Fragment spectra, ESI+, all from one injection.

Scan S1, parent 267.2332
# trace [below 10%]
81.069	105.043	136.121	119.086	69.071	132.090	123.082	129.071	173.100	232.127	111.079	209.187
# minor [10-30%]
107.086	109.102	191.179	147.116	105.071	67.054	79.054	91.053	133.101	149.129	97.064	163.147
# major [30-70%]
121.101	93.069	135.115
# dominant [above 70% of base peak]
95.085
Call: Ion formula C17H31O2+; adduct and structure open. (p = 1.00). Retention 9.6 min.
Peak formulas, by exact mass: m/z 67.054 C5H7+ | m/z 79.054 C6H7+ | m/z 81.069 C6H9+ | m/z 91.053 C7H7+ | m/z 93.069 C7H9+ | m/z 95.085 C7H11+ | m/z 97.064 C6H9O+ | m/z 107.086 C8H11+ | m/z 119.086 C9H11+ | m/z 163.147 C12H19+ | m/z 191.179 C14H23+

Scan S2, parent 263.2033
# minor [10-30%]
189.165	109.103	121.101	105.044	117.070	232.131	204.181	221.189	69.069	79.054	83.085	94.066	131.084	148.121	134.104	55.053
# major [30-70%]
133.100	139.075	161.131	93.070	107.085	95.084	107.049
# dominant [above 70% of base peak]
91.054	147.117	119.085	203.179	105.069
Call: Ion formula C17H27O2+; adduct and structure open. Likely class: Prenol lipids. (p = 1.00). Retention 9.6 min.
Peak formulas, by exact mass: m/z 69.069 C5H9+ | m/z 79.054 C6H7+ | m/z 83.085 C6H11+ | m/z 91.054 C7H7+ | m/z 93.070 C7H9+ | m/z 95.084 C7H11+ | m/z 105.069 C8H9+ | m/z 107.049 C7H7O+ | m/z 107.085 C8H11+ | m/z 117.070 C9H9+ | m/z 119.085 C9H11+ | m/z 131.084 C10H11+ | m/z 139.075 C8H11O2+ | m/z 147.117 C11H15+ | m/z 203.179 C15H23+ | m/z 221.189 C15H25O+

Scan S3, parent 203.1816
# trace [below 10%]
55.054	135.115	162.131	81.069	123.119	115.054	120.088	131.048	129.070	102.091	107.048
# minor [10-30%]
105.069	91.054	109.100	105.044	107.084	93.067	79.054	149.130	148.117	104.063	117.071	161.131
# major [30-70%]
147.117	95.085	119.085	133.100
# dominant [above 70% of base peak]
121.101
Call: Ion formula C15H23+; adduct and structure open. (p = 1.00). Retention 9.6 min.
Peak formulas, by exact mass: m/z 55.054 C4H7+ | m/z 79.054 C6H7+ | m/z 81.069 C6H9+ | m/z 91.054 C7H7+ | m/z 95.085 C7H11+ | m/z 105.069 C8H9+ | m/z 107.084 C8H11+ | m/z 109.100 C8H13+ | m/z 117.071 C9H9+ | m/z 119.085 C9H11+ | m/z 147.117 C11H15+ | m/z 161.131 C12H17+

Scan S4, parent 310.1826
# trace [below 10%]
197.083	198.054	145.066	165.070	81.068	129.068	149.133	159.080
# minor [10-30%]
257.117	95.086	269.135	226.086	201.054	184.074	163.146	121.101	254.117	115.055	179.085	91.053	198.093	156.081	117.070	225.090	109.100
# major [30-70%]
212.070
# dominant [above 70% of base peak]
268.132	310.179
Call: Ion formula C20H24NO2+; adduct and structure open. (p = 0.90). Retention 9.6 min.
Peak formulas, by exact mass: m/z 91.053 C7H7+ | m/z 95.086 C7H11+ | m/z 109.100 C8H13+ | m/z 115.055 C9H7+ | m/z 117.070 C9H9+ | m/z 145.066 C10H9O+ | m/z 149.133 C11H17+ | m/z 156.081 C11H10N+ | m/z 159.080 C11H11O+ | m/z 165.070 C13H9+ | m/z 179.085 C14H11+ | m/z 184.074 C12H10NO+ | m/z 198.054 C12H8NO2+ | m/z 212.070 C13H10NO2+ | m/z 225.090 C15H13O2+ | m/z 226.086 C14H12NO2+ | m/z 254.117 C16H16NO2+ | m/z 268.132 C17H18NO2+ | m/z 310.179 precursor

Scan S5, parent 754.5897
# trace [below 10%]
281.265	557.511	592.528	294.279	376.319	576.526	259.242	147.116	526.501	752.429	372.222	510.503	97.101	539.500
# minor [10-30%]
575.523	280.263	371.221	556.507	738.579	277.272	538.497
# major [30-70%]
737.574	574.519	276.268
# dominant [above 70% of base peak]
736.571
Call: Likely formula C43H79NO9 ([M+H]+, ion C43H80NO9+). (p = 0.99). Retention 9.7 min.
Peak formulas, by exact mass: m/z 147.116 C11H15+ | m/z 259.242 C19H31+ | m/z 276.268 C19H34N+ | m/z 280.263 C18H34NO+ | m/z 294.279 C19H36NO+ | m/z 371.221 C23H31O4+ | m/z 376.319 C24H42NO2+ | m/z 526.501 C36H64NO+ | m/z 556.507 C37H66NO2+ | m/z 574.519 C37H68NO3+ | m/z 592.528 C37H70NO4+ | m/z 736.571 C43H78NO8+ | m/z 737.574 C43H79NO8+•

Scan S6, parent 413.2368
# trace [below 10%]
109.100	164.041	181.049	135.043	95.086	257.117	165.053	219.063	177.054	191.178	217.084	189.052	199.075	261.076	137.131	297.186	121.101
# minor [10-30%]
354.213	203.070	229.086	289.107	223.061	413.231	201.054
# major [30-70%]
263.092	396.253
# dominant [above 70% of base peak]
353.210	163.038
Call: Ion formula C25H33O5+; adduct and structure open. Possibly formed in the source. (p = 1.00). Retention 9.7 min.
Peak formulas, by exact mass: m/z 95.086 C7H11+ | m/z 109.100 C8H13+ | m/z 135.043 C8H7O2+ | m/z 137.131 C10H17+ | m/z 163.038 C9H7O3+ | m/z 177.054 C10H9O3+ | m/z 181.049 C9H9O4+ | m/z 191.178 C14H23+ | m/z 199.075 C13H11O2+ | m/z 201.054 C12H9O3+ | m/z 203.070 C12H11O3+ | m/z 217.084 C13H13O3+ | m/z 223.061 C11H11O5+ | m/z 229.086 C14H13O3+ | m/z 257.117 C16H17O3+ | m/z 261.076 C14H13O5+ | m/z 263.092 C14H15O5+ | m/z 289.107 C16H17O5+ | m/z 297.186 C20H25O2+ | m/z 353.210 C23H29O3+ | m/z 413.231 precursor

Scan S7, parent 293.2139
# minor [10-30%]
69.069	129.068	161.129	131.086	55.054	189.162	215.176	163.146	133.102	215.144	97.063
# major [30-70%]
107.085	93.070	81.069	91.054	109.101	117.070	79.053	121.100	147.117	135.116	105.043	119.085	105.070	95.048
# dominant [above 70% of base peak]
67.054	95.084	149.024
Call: Level 3: related to FA 18:3, with +O -H2 (+13.9793 Da). That gives C18H28O3 ([M+H]+). Treat the relationship as a lead only. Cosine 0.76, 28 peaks. Retention 9.8 min.
Peak formulas, by exact mass: m/z 55.054 C4H7+ | m/z 67.054 C5H7+ | m/z 69.069 C5H9+ | m/z 81.069 C6H9+ | m/z 91.054 C7H7+ | m/z 93.070 C7H9+ | m/z 95.048 C6H7O+ | m/z 95.084 C7H11+ | m/z 97.063 C6H9O+ | m/z 105.070 C8H9+ | m/z 107.085 C8H11+ | m/z 109.101 C8H13+ | m/z 117.070 C9H9+ | m/z 119.085 C9H11+ | m/z 131.086 C10H11+ | m/z 135.116 C10H15+ | m/z 147.117 C11H15+

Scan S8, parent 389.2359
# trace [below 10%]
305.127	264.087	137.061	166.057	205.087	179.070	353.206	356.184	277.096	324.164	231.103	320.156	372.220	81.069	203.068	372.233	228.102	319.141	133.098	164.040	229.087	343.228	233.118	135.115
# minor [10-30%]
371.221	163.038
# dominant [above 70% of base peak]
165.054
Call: Likely formula C23H32O5 ([M+H]+, ion C23H33O5+). (p = 0.93). Retention 9.8 min.
Peak formulas, by exact mass: m/z 81.069 C6H9+ | m/z 163.038 C9H7O3+ | m/z 165.054 C9H9O3+ | m/z 179.070 C10H11O3+ | m/z 371.221 C23H31O4+
Possible structures for C23H32O5 [M+H]+ (probability): C=C(CCC1(C)C(C)CCC(=O)C1C)C(O)Cc1c(O)cc(C)c(C=O)c1O (21%) | CC(=CCc1c(O)cc(C)c(C=O)c1O)C(O)CC1(C)C(C)CCC(=O)C1C (9%) | none of these (70%)

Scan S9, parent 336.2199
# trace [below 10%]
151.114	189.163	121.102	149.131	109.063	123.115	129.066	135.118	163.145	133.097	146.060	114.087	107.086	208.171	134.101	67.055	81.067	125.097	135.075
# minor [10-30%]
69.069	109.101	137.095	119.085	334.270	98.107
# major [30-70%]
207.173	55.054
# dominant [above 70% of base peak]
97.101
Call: Ion formula C19H30NO4+; adduct and structure open. (p = 0.97). Retention 9.9 min.
Peak formulas, by exact mass: m/z 55.054 C4H7+ | m/z 69.069 C5H9+ | m/z 97.101 C7H13+ | m/z 109.101 C8H13+ | m/z 119.085 C9H11+ | m/z 135.118 C10H15+ | m/z 137.095 C9H13O+ | m/z 146.060 C9H8NO+ | m/z 189.163 C14H21+ | m/z 207.173 C14H23O+

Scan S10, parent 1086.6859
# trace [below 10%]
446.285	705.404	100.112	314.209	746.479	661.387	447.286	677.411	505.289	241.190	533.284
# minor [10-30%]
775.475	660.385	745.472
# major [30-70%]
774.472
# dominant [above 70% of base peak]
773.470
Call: No annotation. Retention 10.0 min.

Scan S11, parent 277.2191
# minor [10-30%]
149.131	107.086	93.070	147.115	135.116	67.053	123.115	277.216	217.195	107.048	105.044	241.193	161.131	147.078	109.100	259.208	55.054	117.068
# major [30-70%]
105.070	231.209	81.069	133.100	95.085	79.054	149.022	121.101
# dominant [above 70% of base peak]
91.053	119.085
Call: Ion formula C18H29O2+; adduct and structure open. (p = 1.00). Retention 10.0 min.
Peak formulas, by exact mass: m/z 55.054 C4H7+ | m/z 67.053 C5H7+ | m/z 79.054 C6H7+ | m/z 91.053 C7H7+ | m/z 93.070 C7H9+ | m/z 95.085 C7H11+ | m/z 105.070 C8H9+ | m/z 107.048 C7H7O+ | m/z 107.086 C8H11+ | m/z 109.100 C8H13+ | m/z 119.085 C9H11+ | m/z 135.116 C10H15+ | m/z 147.115 C11H15+ | m/z 161.131 C12H17+ | m/z 217.195 C16H25+ | m/z 231.209 C17H27+ | m/z 277.216 precursor

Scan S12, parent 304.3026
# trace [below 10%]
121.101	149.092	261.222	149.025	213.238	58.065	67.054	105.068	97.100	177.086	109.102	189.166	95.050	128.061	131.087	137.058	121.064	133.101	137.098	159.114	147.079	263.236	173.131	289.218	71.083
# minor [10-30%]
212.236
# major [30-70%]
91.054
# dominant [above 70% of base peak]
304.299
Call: Ion formula C21H38N+; adduct and structure open. Likely class: Benzene and substituted derivatives. (p = 1.00). Retention 10.0 min.
Peak formulas, by exact mass: m/z 58.065 C3H8N+ | m/z 67.054 C5H7+ | m/z 91.054 C7H7+ | m/z 97.100 C7H13+ | m/z 109.102 C8H13+ | m/z 212.236 C14H30N+ | m/z 304.299 precursor

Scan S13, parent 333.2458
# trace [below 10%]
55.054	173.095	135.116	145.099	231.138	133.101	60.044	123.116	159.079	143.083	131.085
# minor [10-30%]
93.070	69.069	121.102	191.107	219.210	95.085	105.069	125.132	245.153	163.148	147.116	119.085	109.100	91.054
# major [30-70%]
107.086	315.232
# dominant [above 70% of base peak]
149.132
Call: Ion formula C21H33O3+; adduct and structure open. (p = 1.00). Retention 10.0 min.
Peak formulas, by exact mass: m/z 55.054 C4H7+ | m/z 69.069 C5H9+ | m/z 91.054 C7H7+ | m/z 93.070 C7H9+ | m/z 95.085 C7H11+ | m/z 105.069 C8H9+ | m/z 107.086 C8H11+ | m/z 109.100 C8H13+ | m/z 119.085 C9H11+ | m/z 123.116 C9H15+ | m/z 125.132 C9H17+ | m/z 131.085 C10H11+ | m/z 135.116 C10H15+ | m/z 147.116 C11H15+ | m/z 149.132 C11H17+ | m/z 159.079 C11H11O+ | m/z 163.148 C12H19+ | m/z 173.095 C12H13O+ | m/z 191.107 C12H15O2+ | m/z 219.210 C16H27+ | m/z 231.138 C15H19O2+ | m/z 245.153 C16H21O2+ | m/z 315.232 C21H31O2+
Possible structures for C21H32O3 [M+H]+ (probability): Demethylincisterol A3, CC(C)C(C)C=CC(C)C1CCC2C3=CC(=O)OC3(O)CCC21C (32%) | Fusariumin C, CCC(C)C(C)C=CC(C)C1CCC2=C(C(=O)O)C(=O)CCC21C (5%) | none of these (63%)

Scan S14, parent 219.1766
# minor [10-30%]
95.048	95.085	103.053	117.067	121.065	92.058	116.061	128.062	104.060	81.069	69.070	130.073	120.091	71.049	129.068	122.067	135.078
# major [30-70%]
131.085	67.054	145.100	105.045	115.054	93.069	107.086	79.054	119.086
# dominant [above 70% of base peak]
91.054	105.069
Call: Ion formula C15H23O+; adduct and structure open. (p = 1.00). Retention 10.0 min.
Peak formulas, by exact mass: m/z 67.054 C5H7+ | m/z 69.070 C5H9+ | m/z 71.049 C4H7O+ | m/z 79.054 C6H7+ | m/z 81.069 C6H9+ | m/z 91.054 C7H7+ | m/z 93.069 C7H9+ | m/z 95.048 C6H7O+ | m/z 95.085 C7H11+ | m/z 105.069 C8H9+ | m/z 107.086 C8H11+ | m/z 115.054 C9H7+ | m/z 116.061 C9H8+• | m/z 119.086 C9H11+ | m/z 121.065 C8H9O+ | m/z 131.085 C10H11+ | m/z 145.100 C11H13+

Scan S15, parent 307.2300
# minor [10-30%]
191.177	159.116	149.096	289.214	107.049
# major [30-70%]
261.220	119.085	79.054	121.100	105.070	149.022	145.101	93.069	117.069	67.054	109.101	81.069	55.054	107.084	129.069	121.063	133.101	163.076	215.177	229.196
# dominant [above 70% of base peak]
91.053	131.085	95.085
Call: Ion formula C19H31O3+; adduct and structure open. (p = 1.00). Retention 10.1 min.
Peak formulas, by exact mass: m/z 55.054 C4H7+ | m/z 67.054 C5H7+ | m/z 79.054 C6H7+ | m/z 81.069 C6H9+ | m/z 91.053 C7H7+ | m/z 93.069 C7H9+ | m/z 95.085 C7H11+ | m/z 105.070 C8H9+ | m/z 107.049 C7H7O+ | m/z 107.084 C8H11+ | m/z 109.101 C8H13+ | m/z 117.069 C9H9+ | m/z 119.085 C9H11+ | m/z 121.063 C8H9O+ | m/z 129.069 C10H9+ | m/z 131.085 C10H11+ | m/z 145.101 C11H13+ | m/z 149.096 C10H13O+ | m/z 159.116 C12H15+ | m/z 163.076 C10H11O2+ | m/z 229.196 C17H25+ | m/z 261.220 C18H29O+ | m/z 289.214 C19H29O2+
Possible structures for C19H30O3 [M+H]+ (probability): Oxandrolone, CC12COC(=O)CC1CCC1C2CCC2(C)C1CCC2(C)O (17%) | CCCCC=CC(CC)CC1C=C(CC)C(=CC(=O)OC)O1 (10%) | none of these (73%)

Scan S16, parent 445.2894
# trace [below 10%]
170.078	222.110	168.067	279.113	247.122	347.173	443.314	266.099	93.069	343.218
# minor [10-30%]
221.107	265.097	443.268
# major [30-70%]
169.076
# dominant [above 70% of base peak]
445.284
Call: No confident match or formula. Retention 10.2 min.

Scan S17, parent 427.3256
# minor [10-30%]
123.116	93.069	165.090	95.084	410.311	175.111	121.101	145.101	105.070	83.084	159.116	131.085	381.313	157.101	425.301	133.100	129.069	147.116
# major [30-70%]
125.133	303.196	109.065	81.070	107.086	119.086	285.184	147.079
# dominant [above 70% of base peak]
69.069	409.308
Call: Likely formula C28H42O3 ([M+H]+, ion C28H43O3+). Likely class: Steroids and steroid derivatives. (p = 0.76). Retention 10.3 min.
Peak formulas, by exact mass: m/z 69.069 C5H9+ | m/z 81.070 C6H9+ | m/z 83.084 C6H11+ | m/z 93.069 C7H9+ | m/z 95.084 C7H11+ | m/z 105.070 C8H9+ | m/z 107.086 C8H11+ | m/z 109.065 C7H9O+ | m/z 119.086 C9H11+ | m/z 123.116 C9H15+ | m/z 125.133 C9H17+ | m/z 129.069 C10H9+ | m/z 131.085 C10H11+ | m/z 145.101 C11H13+ | m/z 147.079 C10H11O+ | m/z 147.116 C11H15+ | m/z 157.101 C12H13+ | m/z 159.116 C12H15+ | m/z 165.090 C10H13O2+ | m/z 175.111 C12H15O+ | m/z 285.184 C19H25O2+ | m/z 303.196 C19H27O3+ | m/z 381.313 C27H41O+ | m/z 409.308 C28H41O2+
Possible structures for C28H42O3 [M+H]+ (probability): 5,8-Epidioxyergosta-6,9(11),22-trien-3-ol, CC(C)C(C)C=CC(C)C1CCC2C34C=CC5(CC(O)CCC5(C)C3=CCC12C)OO4 (7%) | CC(C)C(C)C=CC(C)C1CCC2C3C(=O)C4OC45CC(O)CCC5(C)C3=CCC12C (6%) | none of these (87%)

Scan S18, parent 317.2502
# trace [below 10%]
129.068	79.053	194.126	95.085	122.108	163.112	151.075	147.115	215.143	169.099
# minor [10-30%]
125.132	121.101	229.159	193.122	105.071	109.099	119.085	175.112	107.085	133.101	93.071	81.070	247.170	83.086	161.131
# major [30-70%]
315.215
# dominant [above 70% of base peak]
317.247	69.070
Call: Likely formula C21H32O2 ([M+H]+, ion C21H33O2+). (p = 0.91). Retention 10.3 min.
Peak formulas, by exact mass: m/z 69.070 C5H9+ | m/z 81.070 C6H9+ | m/z 83.086 C6H11+ | m/z 95.085 C7H11+ | m/z 107.085 C8H11+ | m/z 119.085 C9H11+ | m/z 125.132 C9H17+ | m/z 151.075 C9H11O2+ | m/z 163.112 C11H15O+ | m/z 175.112 C12H15O+ | m/z 193.122 C12H17O2+ | m/z 215.143 C15H19O+ | m/z 229.159 C16H21O+ | m/z 247.170 C16H23O2+ | m/z 317.247 precursor
Possible structures for C21H32O2 [M+H]+ (probability): CC(C)C(C)C=CC(C)C1CCC2C3=CC(=O)OC3CCC21C (in silico) (7%) | CC1(C)CCCC2(C)C1CCC1(C)C3CC(=O)OCC3=CCC12 (5%) | none of these (88%)

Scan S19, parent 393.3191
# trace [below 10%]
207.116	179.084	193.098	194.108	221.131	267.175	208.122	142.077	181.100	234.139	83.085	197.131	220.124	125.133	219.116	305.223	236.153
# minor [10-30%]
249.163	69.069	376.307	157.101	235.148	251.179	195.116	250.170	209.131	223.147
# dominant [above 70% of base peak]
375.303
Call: Ion formula C28H41O+; adduct and structure open. (p = 0.97). Retention 10.6 min.
Peak formulas, by exact mass: m/z 69.069 C5H9+ | m/z 83.085 C6H11+ | m/z 125.133 C9H17+ | m/z 157.101 C12H13+ | m/z 179.084 C14H11+ | m/z 181.100 C14H13+ | m/z 195.116 C15H15+ | m/z 197.131 C15H17+ | m/z 207.116 C16H15+ | m/z 209.131 C16H17+ | m/z 221.131 C17H17+ | m/z 223.147 C17H19+ | m/z 235.148 C18H19+ | m/z 249.163 C19H21+ | m/z 250.170 C19H22+• | m/z 251.179 C19H23+ | m/z 267.175 C19H23O+ | m/z 375.303 C28H39+

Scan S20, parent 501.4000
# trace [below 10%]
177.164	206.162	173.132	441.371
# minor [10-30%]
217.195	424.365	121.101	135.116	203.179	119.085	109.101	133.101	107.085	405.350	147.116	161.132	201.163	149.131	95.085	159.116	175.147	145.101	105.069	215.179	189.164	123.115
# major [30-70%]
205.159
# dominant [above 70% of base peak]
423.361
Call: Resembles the [M+H]+ spectrum of 2alpha-acetoxy-3beta,22alpha-stictandiol (CC(=O)OC1CC2(C)C(CCC3(C)C2CCC2C4(C)CCC(C)(C)C(O)C4CCC23C)C(C)(C)C1O, m/z 503.4095); the precursor differs by -H2. Ion C32H53O4+, neutral C32H52O4. The formula is firmer than the structure. Retention 10.6 min.
Peak formulas, by exact mass: m/z 95.085 C7H11+ | m/z 105.069 C8H9+ | m/z 107.085 C8H11+ | m/z 109.101 C8H13+ | m/z 119.085 C9H11+ | m/z 135.116 C10H15+ | m/z 147.116 C11H15+ | m/z 149.131 C11H17+ | m/z 161.132 C12H17+ | m/z 175.147 C13H19+ | m/z 177.164 C13H21+ | m/z 189.164 C14H21+ | m/z 201.163 C15H21+ | m/z 203.179 C15H23+ | m/z 215.179 C16H23+ | m/z 217.195 C16H25+

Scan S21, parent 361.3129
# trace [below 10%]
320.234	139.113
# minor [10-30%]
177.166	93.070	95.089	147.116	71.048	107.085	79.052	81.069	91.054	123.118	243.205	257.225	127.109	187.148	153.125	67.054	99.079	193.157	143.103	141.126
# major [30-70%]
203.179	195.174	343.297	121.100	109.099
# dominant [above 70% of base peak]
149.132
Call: Ion formula C24H41O2+; adduct and structure open. (p = 0.96). Retention 10.8 min.
Peak formulas, by exact mass: m/z 67.054 C5H7+ | m/z 71.048 C4H7O+ | m/z 81.069 C6H9+ | m/z 91.054 C7H7+ | m/z 93.070 C7H9+ | m/z 99.079 C6H11O+ | m/z 107.085 C8H11+ | m/z 147.116 C11H15+ | m/z 149.132 C11H17+ | m/z 187.148 C14H19+ | m/z 195.174 C13H23O+ | m/z 203.179 C15H23+ | m/z 257.225 C19H29+ | m/z 343.297 C24H39O+

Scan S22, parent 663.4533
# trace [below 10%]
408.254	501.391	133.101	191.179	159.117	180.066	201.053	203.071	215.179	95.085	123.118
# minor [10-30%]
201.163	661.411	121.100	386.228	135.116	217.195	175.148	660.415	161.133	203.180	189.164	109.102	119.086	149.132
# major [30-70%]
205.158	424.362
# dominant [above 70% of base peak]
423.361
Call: Ion formula C38H63O9+; adduct and structure open. Likely class: Prenol lipids. (p = 0.97). Retention 10.8 min.
Peak formulas, by exact mass: m/z 95.085 C7H11+ | m/z 109.102 C8H13+ | m/z 119.086 C9H11+ | m/z 135.116 C10H15+ | m/z 149.132 C11H17+ | m/z 159.117 C12H15+ | m/z 161.133 C12H17+ | m/z 175.148 C13H19+ | m/z 189.164 C14H21+ | m/z 191.179 C14H23+ | m/z 201.053 C12H9O3+ | m/z 201.163 C15H21+ | m/z 203.071 C12H11O3+ | m/z 203.180 C15H23+ | m/z 205.158 C14H21O+ | m/z 215.179 C16H23+ | m/z 217.195 C16H25+ | m/z 386.228 C20H34O7+• | m/z 423.361 C30H47O+ | m/z 501.391 C32H53O4+

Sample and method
Organism: Stachybotrys
Mass spectrometer: Xevo G2 Q-Tof
Treatment: SAHA (HDAC inhibitor)
Study: Stachybotrys at
Accession: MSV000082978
